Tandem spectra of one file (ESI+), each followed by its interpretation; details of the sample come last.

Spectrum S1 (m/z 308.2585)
308.2586 (1000) <C19H34NO2+ precursor>
291.1592 (57)
291.1233 (36)
290.1780 (44)
290.1419 (32)
276.1229 (104)
273.1487 (64)
255.1381 (69)
248.1296 (41)
245.1544 (24)
244.0966 (40)
240.1959 (790) <C14H26NO2+>
238.1803 (314) <C14H24NO2+>
216.1013 (33)
197.0962 (62)
184.1333 (185) <C10H18NO2+>
172.1332 (402) <C9H18NO2+>
170.1176 (415) <C9H16NO2+>
166.1591 (46) <C11H20N+>
152.1069 (53) <C9H14NO+>
141.0909 (28)
135.0804 (177) <C9H11O+>
124.0756 (23)
117.0546 (47)
116.0707 (371) <C5H10NO2+>
115.0755 (26)
109.0647 (24)
104.0706 (610) <C4H10NO2+>
102.0550 (92) <C4H8NO2+>
101.0597 (124) <C5H9O2+>
98.0600 (155) <C5H8NO+>
87.0441 (153) <C4H7O2+>
86.0602 (72) <C4H8NO+>
84.0809 (92) <C5H10N+>
84.0446 (31)
81.0700 (24)
Assignment: Ion formula C19H34NO2+; adduct and structure open. (p = 1.00). Eluted at 6.8 min.

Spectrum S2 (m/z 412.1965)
412.1925 (127) <C20H30NO8+ precursor>
395.1700 (620) <C20H27O8+>
377.1977 (362)
377.1593 (1000) <C20H25O7+>
363.1440 (260) <C19H23O7+>
359.1863 (367)
359.1487 (470) <C20H23O6+>
349.1647 (449) <C19H25O6+>
345.1335 (200) <C19H21O6+>
341.1752 (168)
341.1380 (143) <C20H21O5+>
335.1491 (216) <C18H23O6+>
331.1909 (249)
331.1540 (563) <C19H23O5+>
317.1748 (129) <C19H25O4+>
317.1382 (324) <C18H21O5+>
313.1801 (187)
313.1436 (258) <C19H21O4+>
303.1594 (251) <C18H23O4+>
303.1229 (123) <C17H19O5+>
299.1640 (150) <C19H23O3+>
299.1281 (245) <C18H19O4+>
289.1438 (188) <C17H21O4+>
285.1488 (270) <C18H21O3+>
271.1330 (241) <C17H19O3+>
257.1538 (149) <C17H21O2+>
257.1173 (143)
243.1382 (183) <C16H19O2+>
229.1226 (160) <C15H17O2+>
225.1282 (122) <C16H17O+>
203.1071 (134) <C13H15O2+>
171.1167 (131) <C13H15+>
159.1169 (122) <C12H15+>
133.1011 (122) <C10H13+>
119.0856 (135) <C9H11+>
99.0440 (124) <C5H7O2+>
Assignment: Likely formula C20H26O8 ([M+NH4]+, ion C20H30NO8+). (p = 0.97). Eluted at 6.6 min.

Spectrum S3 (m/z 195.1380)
195.1377 (376) <C12H19O2+ precursor>
177.1274 (311) <C12H17O+>
177.0914 (49)
163.0755 (27)
159.1169 (98) <C12H15+>
153.1275 (41) <C10H17O+>
153.0911 (37)
149.1326 (226) <C11H17+>
149.0963 (45) <C10H13O+>
139.0753 (22)
137.0961 (1000) <C9H13O+>
135.1168 (203) <C10H15+>
135.0805 (82) <C9H11O+>
133.1012 (29)
131.0855 (27)
125.1326 (21)
123.0804 (22)
121.1012 (736) <C9H13+>
121.0649 (42) <C8H9O+>
119.0856 (195) <C9H11+>
111.0805 (139) <C7H11O+>
109.1012 (121) <C8H13+>
109.0648 (41) <C7H9O+>
107.0856 (186) <C8H11+>
105.0699 (38)
95.0855 (68) <C7H11+>
95.0491 (35)
93.0699 (175) <C7H9+>
91.0542 (42) <C7H7+>
85.0649 (102) <C5H9O+>
83.0857 (23)
81.0701 (43) <C6H9+>
79.0544 (38)
Assignment: Ion formula C12H19O2+; adduct and structure open. (p = 1.00). Eluted at 6.8 min.

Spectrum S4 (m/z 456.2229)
439.2011 (358)
421.1866 (1000) <C22H29O8+>
407.1737 (485)
403.2142 (365)
403.1749 (781) <C22H27O7+>
393.1920 (354) <C21H29O7+>
393.1526 (288)
389.1606 (408) <C21H25O7+>
385.2028 (276)
385.1637 (321) <C22H25O6+>
379.1761 (392) <C20H27O7+>
375.1805 (566) <C21H27O6+>
361.1650 (452) <C20H25O6+>
361.1270 (271) <C19H21O7+>
357.1697 (492) <C21H25O5+>
343.1540 (444) <C20H23O5+>
333.1705 (278) <C19H25O5+>
329.1750 (283) <C20H25O4+>
329.1385 (323) <C19H21O5+>
325.1438 (293) <C20H21O4+>
315.1596 (335) <C19H23O4+>
297.1485 (318) <C19H21O3+>
189.0912 (352) <C12H13O2+>
161.0961 (282) <C11H13O+>
149.0963 (288) <C10H13O+>
145.1011 (274) <C11H13+>
135.0806 (316) <C9H11O+>
133.1012 (287) <C10H13+>
123.0805 (291) <C8H11O+>
121.1012 (271) <C9H13+>
119.0854 (308) <C9H11+>
109.0649 (340) <C7H9O+>
107.0856 (351) <C8H11+>
99.0441 (362) <C5H7O2+>
95.0492 (318) <C6H7O+>
83.0493 (277) <C5H7O+>
Assignment: Likely formula C22H30O9 ([M+NH4]+, ion C22H34NO9+). (p = 0.96). Eluted at 6.7 min.

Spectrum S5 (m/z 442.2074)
425.1797 (263) <C21H29O9+>
410.3015 (177)
407.2123 (220)
407.1722 (572)
393.1533 (251) <C20H25O8+>
389.1994 (283)
389.1606 (344) <C21H25O7+>
379.1774 (299)
375.1457 (165)
371.1879 (189)
371.1495 (142) <C21H23O6+>
365.1622 (198)
361.2037 (191)
361.1665 (372)
347.1509 (296)
343.1926 (195)
343.1555 (233)
337.2119 (164)
333.1718 (141)
329.1767 (143)
329.1402 (229)
319.1561 (152)
315.1608 (160)
301.1453 (157)
287.1293 (163)
283.1346 (157)
259.2014 (273)
242.1755 (151) <C13H24NO3+>
210.1490 (1000) <C12H20NO2+>
184.1333 (850) <C10H18NO2+>
182.1539 (192) <C11H20NO+>
156.1385 (482) <C9H18NO+>
117.0546 (303) <C5H9O3+>
115.0754 (193) <C6H11O2+>
109.0649 (164) <C7H9O+>
100.1121 (249)
Assignment: Ion formula C21H32NO9+; adduct and structure open. (p = 1.00). Eluted at 6.6 min.

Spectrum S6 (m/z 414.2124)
397.1860 (435) <C20H29O8+>
379.1751 (1000) <C20H27O7+>
379.1366 (225)
365.1599 (375) <C19H25O7+>
361.2022 (236)
361.1646 (621) <C20H25O6+>
351.1807 (422) <C19H27O6+>
351.1432 (178) <C18H23O7+>
347.1492 (344) <C19H23O6+>
343.1538 (271) <C20H23O5+>
337.1650 (225) <C18H25O6+>
333.1699 (598) <C19H25O5+>
329.1386 (212) <C19H21O5+>
319.1543 (405) <C18H23O5+>
315.1594 (433) <C19H23O4+>
305.1749 (180) <C18H25O4+>
305.1384 (192) <C17H21O5+>
301.1436 (395) <C18H21O4+>
287.1643 (261) <C18H23O3+>
287.1281 (212) <C17H19O4+>
283.1331 (206) <C18H19O3+>
273.1487 (267) <C17H21O3+>
259.1331 (211)
255.1385 (201) <C17H19O2+>
241.1231 (182)
233.1169 (253) <C14H17O3+>
187.1118 (190) <C13H15O+>
161.0962 (184) <C11H13O+>
133.1011 (205) <C10H13+>
123.0804 (189) <C8H11O+>
121.0648 (196) <C8H9O+>
119.0855 (194) <C9H11+>
109.0648 (217) <C7H9O+>
107.0855 (204) <C8H11+>
99.0440 (297) <C5H7O2+>
89.0597 (245) <C4H9O2+>
Assignment: Likely formula C20H28O8 ([M+NH4]+, ion C20H32NO8+). (p = 0.97). Eluted at 6.8 min.

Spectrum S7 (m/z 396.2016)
396.2028 (259) <C20H30NO7+ precursor>
379.1761 (929) <C20H27O7+>
379.1364 (201)
361.2021 (225)
361.1647 (1000) <C20H25O6+>
361.1270 (180)
347.1492 (252) <C19H23O6+>
343.1910 (212)
343.1539 (521) <C20H23O5+>
333.1699 (547) <C19H25O5+>
333.1327 (150) <C18H21O6+>
329.1385 (147) <C19H21O5+>
325.1436 (132) <C20H21O4+>
319.1542 (231) <C18H23O5+>
315.1592 (581) <C19H23O4+>
301.1435 (288) <C18H21O4+>
299.1642 (120) <C19H23O3+>
297.1485 (252) <C19H21O3+>
287.1640 (197) <C18H23O3+>
287.1281 (127) <C17H19O4+>
283.1330 (181) <C18H19O3+>
273.1486 (182) <C17H21O3+>
271.1694 (221) <C18H23O2+>
269.1537 (263) <C18H21O2+>
259.1332 (127) <C16H19O3+>
255.1382 (201) <C17H19O2+>
241.1230 (139)
227.1431 (117) <C16H19O+>
215.1071 (113) <C14H15O2+>
211.1480 (143) <C16H19+>
203.1067 (116) <C13H15O2+>
171.1168 (170) <C13H15+>
131.0704 (158) <C6H11O3+>
119.0856 (114) <C9H11+>
117.0546 (194) <C5H9O3+>
107.0855 (117) <C8H11+>
Assignment: Likely formula C20H26O7 ([M+NH4]+, ion C20H30NO7+). (p = 0.99). Eluted at 6.7 min.

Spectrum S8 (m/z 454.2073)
437.1772 (663)
419.2107 (630)
419.1695 (1000) <C22H27O8+>
405.1523 (357)
401.1972 (649)
401.1585 (587) <C22H25O7+>
391.1731 (493)
387.1397 (266)
383.1857 (337)
377.1596 (315) <C20H25O7+>
373.2024 (446)
373.1641 (682) <C21H25O6+>
359.1862 (302) <C21H27O5+>
359.1489 (397) <C20H23O6+>
355.1914 (479)
355.1537 (395) <C21H23O5+>
345.1700 (273) <C20H25O5+>
341.1756 (271) <C21H25O4+>
341.1384 (286) <C20H21O5+>
337.1798 (250)
331.1541 (269) <C19H23O5+>
327.1594 (396) <C20H23O4+>
313.1433 (314) <C19H21O4+>
299.1644 (246) <C19H23O3+>
210.1495 (412) <C12H20NO2+>
198.1490 (285) <C11H20NO2+>
161.0962 (256) <C11H13O+>
135.0806 (275) <C9H11O+>
133.1011 (251) <C10H13+>
121.1013 (255) <C9H13+>
119.0856 (242) <C9H11+>
109.0649 (291) <C7H9O+>
107.0855 (315) <C8H11+>
95.0855 (243) <C7H11+>
95.0492 (253) <C6H7O+>
83.0493 (259) <C5H7O+>
Assignment: Ion formula C22H32NO9+; adduct and structure open. (p = 1.00). Eluted at 6.6 min.

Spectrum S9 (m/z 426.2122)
409.1862 (546) <C21H29O8+>
409.1452 (200)
391.2137 (177)
391.1751 (1000) <C21H27O7+>
391.1357 (190)
377.1608 (269) <C20H25O7+>
373.2026 (250)
373.1642 (608) <C21H25O6+>
363.1808 (423) <C20H27O6+>
363.1427 (223) <C19H23O7+>
359.1493 (242) <C20H23O6+>
355.1911 (178)
355.1537 (222) <C21H23O5+>
349.1651 (200) <C19H25O6+>
345.1698 (565) <C20H25O5+>
331.1543 (352) <C19H23O5+>
327.1960 (230)
327.1591 (342) <C20H23O4+>
317.1749 (252) <C19H25O4+>
317.1382 (193) <C18H21O5+>
313.1436 (291) <C19H21O4+>
303.1594 (169) <C18H23O4+>
299.1642 (304) <C19H23O3+>
285.1487 (313) <C18H21O3+>
264.9721 (299)
257.1539 (180) <C17H21O2+>
241.1563 (234)
161.0962 (197) <C11H13O+>
157.1014 (170) <C12H13+>
125.0597 (190) <C7H9O2+>
114.0914 (341)
109.0648 (202) <C7H9O+>
107.0856 (180) <C8H11+>
95.0491 (201) <C6H7O+>
83.0493 (174) <C5H7O+>
81.0700 (181) <C6H9+>
Assignment: Ion formula C21H32NO8+; adduct and structure open. (p = 1.00). Eluted at 6.7 min.

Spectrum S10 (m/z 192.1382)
192.1383 (817) <C12H18NO+ precursor>
119.0492 (1000) <C8H7O+>
109.0648 (30)
100.0757 (63) <C5H10NO+>
91.0541 (21)
Assignment: Ion formula C12H18NO+; adduct and structure open. (p = 1.00). Eluted at 6.8 min.

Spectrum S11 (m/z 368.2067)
368.2093 (130) <C19H30NO6+ precursor>
351.1811 (633) <C19H27O6+>
351.1436 (406)
333.2059 (128)
333.1700 (806) <C19H25O5+>
333.1328 (312)
319.1549 (120) <C18H23O5+>
315.1956 (118)
315.1595 (437) <C19H23O4+>
315.1227 (105)
305.1751 (326) <C18H25O4+>
305.1387 (298) <C17H21O5+>
297.1487 (137) <C19H21O3+>
291.1593 (128) <C17H23O4+>
287.1645 (412) <C18H23O3+>
287.1284 (155) <C17H19O4+>
273.1489 (168) <C17H21O3+>
273.1127 (99) <C16H17O4+>
269.1538 (207) <C18H21O2+>
259.1695 (167) <C17H23O2+>
259.1334 (132) <C16H19O3+>
255.1382 (108) <C17H19O2+>
245.1536 (132) <C16H21O2+>
241.1585 (103) <C17H21O+>
241.1228 (103) <C16H17O2+>
231.1381 (122) <C15H19O2+>
227.1430 (118) <C16H19O+>
213.1273 (100)
198.1489 (1000) <C11H20NO2+>
171.1170 (113) <C13H15+>
170.1540 (500) <C10H20NO+>
159.1169 (109) <C12H15+>
157.1013 (114) <C12H13+>
133.1012 (104) <C10H13+>
112.1121 (289)
107.0856 (115) <C8H11+>
Assignment: Ion formula C19H30NO6+; adduct and structure open. (p = 1.00). Eluted at 6.8 min.

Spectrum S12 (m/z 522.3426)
522.3428 (1000) <C29H48NO7+ precursor>
504.3323 (194) <C29H46NO6+>
486.3217 (50) <C29H44NO5+>
434.3266 (170) <C26H44NO4+>
416.3161 (85) <C26H42NO3+>
165.0910 (14)
161.0962 (13)
151.0756 (14)
150.1277 (16)
135.0805 (16)
133.1011 (16)
110.0965 (627) <C7H12N+>
109.0649 (25)
107.0856 (17)
105.0699 (16)
95.0855 (19)
95.0492 (18)
93.0699 (41) <C7H9+>
91.0542 (18)
82.0653 (16)
81.0700 (27) <C6H9+>
81.0337 (19)
Assignment: Ion formula C29H48NO7+; adduct and structure open. (p = 0.99). Eluted at 6.8 min.

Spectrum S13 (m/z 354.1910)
354.1927 (208) <C18H28NO6+ precursor>
337.2013 (125)
337.1647 (981) <C18H25O6+>
337.1279 (226)
319.1906 (286)
319.1541 (1000) <C18H23O5+>
319.1178 (150)
305.1388 (105) <C17H21O5+>
301.1798 (220)
301.1434 (408) <C18H21O4+>
291.1592 (521) <C17H23O4+>
291.1232 (155) <C16H19O5+>
277.1434 (195) <C16H21O4+>
273.1840 (99)
273.1487 (500) <C17H21O3+>
259.1331 (205) <C16H19O3+>
257.1535 (93) <C17H21O2+>
255.1381 (195) <C17H19O2+>
245.1537 (273) <C16H21O2+>
245.1172 (99) <C15H17O3+>
231.1380 (204) <C15H19O2+>
227.1432 (130) <C16H19O+>
217.1223 (118) <C14H17O2+>
213.1276 (110) <C15H17O+>
203.1067 (99) <C13H15O2+>
191.1068 (115) <C12H15O2+>
185.1325 (107) <C14H17+>
171.1168 (112) <C13H15+>
161.0961 (93) <C11H13O+>
159.1169 (129) <C12H15+>
157.1012 (94) <C12H13+>
145.1012 (103) <C11H13+>
121.1012 (101) <C9H13+>
119.0856 (101) <C9H11+>
101.0598 (363) <C5H9O2+>
87.0441 (138) <C4H7O2+>
Assignment: Ion formula C18H28NO6+; adduct and structure open. (p = 1.00). Eluted at 6.6 min.

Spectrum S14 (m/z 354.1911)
354.1921 (181) <C18H28NO6+ precursor>
337.2032 (157)
337.1648 (979) <C18H25O6+>
337.1279 (275)
336.1465 (135)
319.1906 (316)
319.1541 (1000) <C18H23O5+>
319.1183 (113)
318.1360 (120)
305.1388 (118) <C17H21O5+>
301.1798 (262)
301.1434 (395) <C18H21O4+>
291.1592 (479) <C17H23O4+>
291.1234 (131) <C16H19O5+>
283.1692 (124)
277.1436 (154) <C16H21O4+>
277.1073 (139) <C15H17O5+>
273.1843 (119)
273.1487 (439) <C17H21O3+>
259.1331 (182) <C16H19O3+>
257.1541 (104) <C17H21O2+>
255.1380 (175) <C17H19O2+>
245.1537 (272) <C16H21O2+>
239.1436 (124) <C17H19O+>
236.0931 (121)
231.1381 (186) <C15H19O2+>
227.1432 (129) <C16H19O+>
217.1227 (120) <C14H17O2+>
210.1489 (185) <C12H20NO2+>
203.1068 (112) <C13H15O2+>
185.1323 (124) <C14H17+>
173.0963 (111) <C12H13O+>
171.1168 (109) <C13H15+>
159.1169 (110) <C12H15+>
145.1012 (105) <C11H13+>
117.0911 (120) <C6H13O2+>
Assignment: Likely formula C18H24O6 ([M+NH4]+, ion C18H28NO6+). (p = 0.97). Eluted at 6.7 min.

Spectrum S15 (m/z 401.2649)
384.1741 (182)
366.2005 (162)
366.1627 (408)
352.1469 (169)
348.1893 (182)
348.1520 (250)
338.1675 (195)
320.1575 (232)
314.1786 (160)
306.1411 (158)
256.1549 (737) <C13H22NO4+>
228.1609 (206)
224.1284 (636) <C12H18NO3+>
210.1495 (321) <C12H20NO2+>
206.1174 (456) <C12H16NO2+>
199.1520 (273)
198.1493 (266) <C11H20NO2+>
187.1136 (153)
170.1538 (160) <C10H20NO+>
135.0800 (155) <C9H11O+>
133.1014 (159) <C10H13+>
129.0910 (467) <C7H13O2+>
123.0804 (177) <C8H11O+>
119.0856 (177) <C9H11+>
114.0914 (1000) <C6H12NO+>
111.0441 (193) <C6H7O2+>
109.1013 (165) <C8H13+>
109.0648 (224) <C7H9O+>
107.0855 (194) <C8H11+>
100.0756 (176) <C5H10NO+>
97.0648 (172) <C6H9O+>
96.0808 (502) <C6H10N+>
95.0856 (180) <C7H11+>
95.0493 (182) <C6H7O+>
83.0494 (155) <C5H7O+>
81.0700 (168) <C6H9+>
Assignment: Likely formula C20H36N2O6 ([M+H]+, ion C20H37N2O6+). (p = 0.94). Eluted at 6.7 min.
Structure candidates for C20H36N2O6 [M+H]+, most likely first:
  COC(=O)CCCCCNC(=O)CCCCC(=O)NCCCCCC(=O)OC, p=0.50
  not listed, p=0.50

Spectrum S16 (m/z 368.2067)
368.2094 (167) <C19H30NO6+ precursor>
351.1808 (781) <C19H27O6+>
351.1436 (515)
333.2063 (220)
333.1699 (1000) <C19H25O5+>
333.1329 (407)
315.1958 (175)
315.1594 (584) <C19H23O4+>
315.1227 (140)
305.1751 (404) <C18H25O4+>
305.1386 (330) <C17H21O5+>
297.1488 (146) <C19H21O3+>
291.1596 (161) <C17H23O4+>
291.1232 (141) <C16H19O5+>
287.1644 (490) <C18H23O3+>
287.1284 (190) <C17H19O4+>
273.1489 (185) <C17H21O3+>
273.1127 (129) <C16H17O4+>
269.1538 (262) <C18H21O2+>
259.1694 (186) <C17H23O2+>
259.1333 (156) <C16H19O3+>
255.1382 (139) <C17H19O2+>
245.1539 (193) <C16H21O2+>
245.1174 (128)
241.1587 (127) <C17H21O+>
231.1380 (127) <C15H19O2+>
227.1430 (128) <C16H19O+>
217.1224 (141) <C14H17O2+>
195.1017 (125) <C11H15O3+>
171.1167 (145) <C13H15+>
161.0961 (129) <C11H13O+>
159.1167 (135) <C12H15+>
138.0912 (148)
133.1012 (130) <C10H13+>
119.0856 (140) <C9H11+>
107.0855 (130) <C8H11+>
Assignment: Likely formula C19H26O6 ([M+NH4]+, ion C19H30NO6+). (p = 0.99). Eluted at 6.6 min.

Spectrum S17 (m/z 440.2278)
423.2043 (416)
423.1634 (441)
405.1916 (1000) <C22H29O7+>
405.1526 (651)
391.1322 (240)
387.1803 (773) <C22H27O6+>
387.1414 (267)
377.1973 (272)
377.1590 (403) <C20H25O7+>
369.1697 (340) <C22H25O5+>
363.1436 (206) <C19H23O7+>
359.1859 (614) <C21H27O5+>
359.1482 (403) <C20H23O6+>
345.1703 (354) <C20H25O5+>
345.1328 (278) <C19H21O6+>
341.1751 (473) <C21H25O4+>
341.1381 (219) <C20H21O5+>
331.1539 (268) <C19H23O5+>
327.1594 (285) <C20H23O4+>
323.1639 (202) <C21H23O3+>
317.1385 (201)
313.1801 (315) <C20H25O3+>
313.1435 (261) <C19H21O4+>
299.1643 (294) <C19H23O3+>
299.1281 (239)
285.1488 (203)
281.1538 (229) <C19H21O2+>
271.1331 (206)
229.1227 (209) <C15H17O2+>
215.1278 (322) <C11H19O4+>
210.1493 (207) <C12H20NO2+>
171.1163 (209) <C13H15+>
121.1013 (202) <C9H13+>
119.0855 (226) <C9H11+>
109.0648 (215) <C7H9O+>
107.0855 (227) <C8H11+>
Assignment: Ion formula C22H34NO8+; adduct and structure open. (p = 1.00). Eluted at 6.6 min.

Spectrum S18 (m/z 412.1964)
395.2088 (144)
395.1699 (587) <C20H27O8+>
377.1975 (430)
377.1590 (1000) <C20H25O7+>
363.1439 (308) <C19H23O7+>
359.1861 (398)
359.1485 (447) <C20H23O6+>
349.1646 (450) <C19H25O6+>
345.1703 (139)
345.1327 (210) <C19H21O6+>
341.1751 (204)
341.1376 (129) <C20H21O5+>
335.1488 (242) <C18H23O6+>
331.1906 (275)
331.1539 (560) <C19H23O5+>
317.1750 (147) <C19H25O4+>
317.1382 (338) <C18H21O5+>
313.1798 (213)
313.1432 (304) <C19H21O4+>
303.1591 (234) <C18H23O4+>
299.1642 (197) <C19H23O3+>
299.1279 (234) <C18H19O4+>
289.1436 (191) <C17H21O4+>
285.1487 (249) <C18H21O3+>
271.1690 (162) <C18H23O2+>
271.1328 (241) <C17H19O3+>
257.1537 (166) <C17H21O2+>
257.1174 (142)
243.1378 (175) <C16H19O2+>
231.1020 (136) <C14H15O3+>
229.1227 (154) <C15H17O2+>
225.1281 (129) <C16H17O+>
159.1169 (129) <C12H15+>
133.1013 (137) <C10H13+>
119.0856 (143) <C9H11+>
107.0855 (137) <C8H11+>
Assignment: Likely formula C20H26O8 ([M+NH4]+, ion C20H30NO8+). (p = 0.96). Eluted at 6.7 min.

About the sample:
Source given for the study: environmental samples
Instrument: Q Exactive
Study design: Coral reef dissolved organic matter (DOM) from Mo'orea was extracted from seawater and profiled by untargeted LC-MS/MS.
Method: Q Exactive LC-MS/MS, PPL extract
Setting: coral reef, Mo'orea
Material: seawater DOM (PPL extract)
Project: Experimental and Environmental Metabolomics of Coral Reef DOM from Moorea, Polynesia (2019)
